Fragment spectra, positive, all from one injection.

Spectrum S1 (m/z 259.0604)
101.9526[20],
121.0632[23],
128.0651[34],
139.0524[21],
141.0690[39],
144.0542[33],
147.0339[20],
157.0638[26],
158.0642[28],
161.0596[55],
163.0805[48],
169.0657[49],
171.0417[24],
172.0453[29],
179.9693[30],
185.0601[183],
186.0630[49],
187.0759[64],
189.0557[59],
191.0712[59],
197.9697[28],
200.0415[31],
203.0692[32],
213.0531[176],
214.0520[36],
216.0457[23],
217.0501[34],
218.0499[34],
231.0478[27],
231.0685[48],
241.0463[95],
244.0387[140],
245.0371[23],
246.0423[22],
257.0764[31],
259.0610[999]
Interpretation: Composition C14H11O5+; not identified further. (p = 1.00). Eluted at 3.6 min.
Fragment ions: 259.0610 = C14H11O5+ precursor; 217.0501 = C12H9O4+; 213.0531 = C13H9O3+; 203.0692 = C12H11O3+; 189.0557 = C11H9O3+; 187.0759 = C12H11O2+; 185.0601 = C12H9O2+; 169.0657 = C12H9O+; 161.0596 = C10H9O2+; 157.0638 = C11H9O+; 141.0690 = C11H9+; 139.0524 = C11H7+
Candidates for C14H10O5 [M+H]+, with the chance of each: 11% Norlichexanthone, Cc1cc(O)cc2oc3cc(O)cc(O)c3c(=O)c12; 11% Alternariol, Cc1cc(O)cc2oc(=O)c3c(O)cc(O)cc3c12; 4% Norrubrofusarin, Cc1cc(O)c2c(O)c3c(O)cc(=O)cc3cc2o1; 4% 3,8,10-trihydroxy-1-methylbenzo[c]chromen-6-one, Cc1cc(O)cc2oc(=O)c3cc(O)cc(O)c3c12; 70% something else

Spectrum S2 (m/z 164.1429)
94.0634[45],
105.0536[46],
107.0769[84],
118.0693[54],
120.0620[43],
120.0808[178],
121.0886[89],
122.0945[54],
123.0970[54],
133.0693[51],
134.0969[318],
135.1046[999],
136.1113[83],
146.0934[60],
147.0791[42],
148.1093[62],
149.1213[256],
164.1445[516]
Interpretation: Ion C11H18N+, likely [M+H]+ of C11H17N; structure open. Class: Pyridines and derivatives. (p = 0.98). Eluted at 8.1 min.
Fragment ions: 164.1445 = C11H18N+ precursor; 136.1113 = C9H14N+; 134.0969 = C9H12N+; 120.0808 = C8H10N+; 94.0634 = C6H8N+

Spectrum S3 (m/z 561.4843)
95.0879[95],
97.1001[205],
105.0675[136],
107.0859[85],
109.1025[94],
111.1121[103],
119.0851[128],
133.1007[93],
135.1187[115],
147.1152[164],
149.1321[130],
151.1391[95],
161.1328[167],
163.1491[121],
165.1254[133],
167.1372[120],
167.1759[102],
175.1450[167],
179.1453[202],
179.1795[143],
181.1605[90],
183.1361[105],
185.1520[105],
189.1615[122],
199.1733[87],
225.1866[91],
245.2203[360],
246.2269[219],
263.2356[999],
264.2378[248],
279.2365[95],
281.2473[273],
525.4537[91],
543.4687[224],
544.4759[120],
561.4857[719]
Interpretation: Composition C36H65O4+; not identified further. Class: Fatty Acyls. (p = 1.00). Eluted at 8.0 min.
Fragment ions: 561.4857 = C36H65O4+ precursor; 281.2473 = C18H33O2+; 263.2356 = C18H31O+; 225.1866 = C14H25O2+; 185.1520 = C11H21O2+; 183.1361 = C11H19O2+; 179.1795 = C13H23+; 165.1254 = C11H17O+; 163.1491 = C12H19+; 161.1328 = C12H17+; 149.1321 = C11H17+; 147.1152 = C11H15+; 133.1007 = C10H13+; 119.0851 = C9H11+; 109.1025 = C8H13+; 107.0859 = C8H11+; 97.1001 = C7H13+

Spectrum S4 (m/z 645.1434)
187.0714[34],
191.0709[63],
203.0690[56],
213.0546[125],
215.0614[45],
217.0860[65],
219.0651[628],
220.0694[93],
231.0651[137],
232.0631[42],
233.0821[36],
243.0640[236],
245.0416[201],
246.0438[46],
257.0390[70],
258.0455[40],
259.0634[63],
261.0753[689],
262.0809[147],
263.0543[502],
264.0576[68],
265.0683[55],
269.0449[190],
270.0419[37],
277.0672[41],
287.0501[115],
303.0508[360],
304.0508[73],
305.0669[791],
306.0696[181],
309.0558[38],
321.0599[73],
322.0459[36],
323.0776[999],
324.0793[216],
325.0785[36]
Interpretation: Composition C30H29O16+; not identified further. (p = 0.94). Eluted at 3.0 min.
Fragment ions: 323.0776 = C15H15O8+; 321.0599 = C15H13O8+; 305.0669 = C15H13O7+; 303.0508 = C15H11O7+; 269.0449 = C15H9O5+; 265.0683 = C13H13O6+; 263.0543 = C13H11O6+; 261.0753 = C14H13O5+; 259.0634 = C7H15O10+; 245.0416 = C13H9O5+; 243.0640 = C14H11O4+; 231.0651 = C13H11O4+; 219.0651 = C12H11O4+; 217.0860 = C13H13O3+; 213.0546 = C13H9O3+; 203.0690 = C12H11O3+; 191.0709 = C11H11O3+

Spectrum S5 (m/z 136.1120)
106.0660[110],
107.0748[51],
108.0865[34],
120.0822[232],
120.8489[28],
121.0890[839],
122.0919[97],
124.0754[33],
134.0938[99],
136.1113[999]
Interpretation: Composition C9H14N+; not identified further. Class: Pyridines and derivatives. (p = 1.00). Eluted at 9.8 min.
Fragment ions: 136.1113 = C9H14N+ precursor; 120.0822 = C8H10N+; 106.0660 = C7H8N+

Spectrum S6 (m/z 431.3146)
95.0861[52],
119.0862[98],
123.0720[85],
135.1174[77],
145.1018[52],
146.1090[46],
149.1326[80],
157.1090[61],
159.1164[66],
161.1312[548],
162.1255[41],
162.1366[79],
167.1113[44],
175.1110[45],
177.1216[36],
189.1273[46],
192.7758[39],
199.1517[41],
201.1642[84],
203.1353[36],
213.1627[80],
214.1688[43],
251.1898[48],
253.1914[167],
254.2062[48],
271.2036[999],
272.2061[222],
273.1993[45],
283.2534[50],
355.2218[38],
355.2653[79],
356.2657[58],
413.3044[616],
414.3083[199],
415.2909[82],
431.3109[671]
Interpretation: Ion C27H43O4+, likely [M+H]+ of C27H42O4; structure open. Class: Steroids and steroid derivatives. (p = 0.94). Eluted at 6.9 min.
Fragment ions: 431.3109 = C27H43O4+ precursor; 413.3044 = C27H41O3+; 355.2653 = C24H35O2+; 271.2036 = C19H27O+; 213.1627 = C16H21+; 201.1642 = C15H21+; 189.1273 = C13H17O+; 175.1110 = C12H15O+; 161.1312 = C12H17+; 159.1164 = C12H15+; 149.1326 = C11H17+; 145.1018 = C11H13+; 135.1174 = C10H15+; 119.0862 = C9H11+; 95.0861 = C7H11+

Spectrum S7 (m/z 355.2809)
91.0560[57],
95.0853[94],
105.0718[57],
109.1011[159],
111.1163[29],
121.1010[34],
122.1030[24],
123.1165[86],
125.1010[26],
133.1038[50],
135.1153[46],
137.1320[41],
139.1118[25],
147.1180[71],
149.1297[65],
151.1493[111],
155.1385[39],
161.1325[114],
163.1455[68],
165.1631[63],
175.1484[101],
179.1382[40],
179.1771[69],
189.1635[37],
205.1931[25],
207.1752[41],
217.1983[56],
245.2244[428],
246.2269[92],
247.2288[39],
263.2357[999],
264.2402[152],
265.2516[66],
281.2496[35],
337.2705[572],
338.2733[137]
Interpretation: Ion C21H39O4+, likely [M+H]+ of C21H38O4; structure open. Class: Fatty Acyls. (p = 0.95). Eluted at 7.4 min.
Fragment ions: 337.2705 = C21H37O3+; 265.2516 = C18H33O+; 263.2357 = C18H31O+; 245.2244 = C18H29+; 207.1752 = C14H23O+; 175.1484 = C13H19+; 165.1631 = C12H21+; 161.1325 = C12H17+; 151.1493 = C11H19+; 147.1180 = C11H15+; 137.1320 = C10H17+; 135.1153 = C10H15+; 123.1165 = C9H15+; 109.1011 = C8H13+; 95.0853 = C7H11+

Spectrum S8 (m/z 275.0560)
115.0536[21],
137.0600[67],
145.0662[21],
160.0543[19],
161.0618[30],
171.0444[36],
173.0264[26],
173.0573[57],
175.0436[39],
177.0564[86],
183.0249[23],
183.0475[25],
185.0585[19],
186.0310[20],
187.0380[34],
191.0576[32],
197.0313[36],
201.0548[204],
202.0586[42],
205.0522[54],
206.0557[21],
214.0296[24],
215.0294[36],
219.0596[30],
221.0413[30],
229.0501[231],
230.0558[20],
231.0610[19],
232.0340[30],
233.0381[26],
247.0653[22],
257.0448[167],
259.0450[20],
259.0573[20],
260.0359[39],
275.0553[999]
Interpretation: Composition C14H11O6+; not identified further. (p = 0.97). Eluted at 3.6 min.
Fragment ions: 275.0553 = C14H11O6+ precursor; 257.0448 = C14H9O5+; 229.0501 = C13H9O4+; 201.0548 = C12H9O3+; 187.0380 = C11H7O3+; 185.0585 = C12H9O2+; 177.0564 = C10H9O3+; 171.0444 = C11H7O2+; 145.0662 = C10H9O+; 115.0536 = C9H7+

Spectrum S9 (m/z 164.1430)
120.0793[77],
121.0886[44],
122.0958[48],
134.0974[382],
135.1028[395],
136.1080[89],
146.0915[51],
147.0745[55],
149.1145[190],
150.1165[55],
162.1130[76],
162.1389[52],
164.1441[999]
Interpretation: Ion C11H18N+, likely [M+H]+ of C11H17N; structure open. Class: Pyridines and derivatives. (p = 0.97). Eluted at 9.6 min.
Fragment ions: 134.0974 = C9H12N+; 122.0958 = C8H12N+; 120.0793 = C8H10N+

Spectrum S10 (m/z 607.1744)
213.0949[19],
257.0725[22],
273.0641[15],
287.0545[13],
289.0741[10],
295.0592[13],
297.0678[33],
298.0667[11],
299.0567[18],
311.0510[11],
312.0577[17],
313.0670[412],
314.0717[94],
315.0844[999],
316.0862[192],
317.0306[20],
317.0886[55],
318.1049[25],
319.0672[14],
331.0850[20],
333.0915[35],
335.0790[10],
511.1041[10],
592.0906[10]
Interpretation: Composition C30H32NaO12+; not identified further. (p = 0.95). Eluted at 3.2 min.

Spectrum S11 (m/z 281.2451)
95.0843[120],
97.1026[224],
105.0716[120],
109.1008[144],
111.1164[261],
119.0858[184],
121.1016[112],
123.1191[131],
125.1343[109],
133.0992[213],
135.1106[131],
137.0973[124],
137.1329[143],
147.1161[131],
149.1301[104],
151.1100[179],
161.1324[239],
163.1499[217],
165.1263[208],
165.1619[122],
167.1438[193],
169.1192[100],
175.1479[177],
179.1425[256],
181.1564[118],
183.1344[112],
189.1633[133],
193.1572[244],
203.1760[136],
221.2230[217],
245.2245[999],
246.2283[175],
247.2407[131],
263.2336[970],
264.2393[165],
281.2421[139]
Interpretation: Composition C18H33O2+; not identified further. Class: Fatty Acyls. (p = 1.00). Eluted at 8.0 min.
Fragment ions: 245.2245 = C18H29+; 193.1572 = C13H21O+; 179.1425 = C12H19O+; 167.1438 = C11H19O+; 165.1619 = C12H21+; 165.1263 = C11H17O+; 151.1100 = C10H15O+; 147.1161 = C11H15+; 137.1329 = C10H17+; 137.0973 = C9H13O+; 121.1016 = C9H13+; 119.0858 = C9H11+; 111.1164 = C8H15+; 109.1008 = C8H13+; 97.1026 = C7H13+; 95.0843 = C7H11+

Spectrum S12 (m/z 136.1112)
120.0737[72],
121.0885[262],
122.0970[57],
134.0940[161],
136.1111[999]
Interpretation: Composition C9H14N+; not identified further. (p = 1.00). Eluted at 8.8 min.
Fragment ions: 136.1111 = C9H14N+ precursor; 122.0970 = C8H12N+

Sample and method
Species named by the depositors: Fungi
Instrument: maXis
Study design: A collection of fungal isolates from varied environments profiled by LC-MS on a maXis instrument for the GNPS platform.
Sample metadata: method: maXis
Data set: Fungi Collection
Keywords: Fungi
Accession: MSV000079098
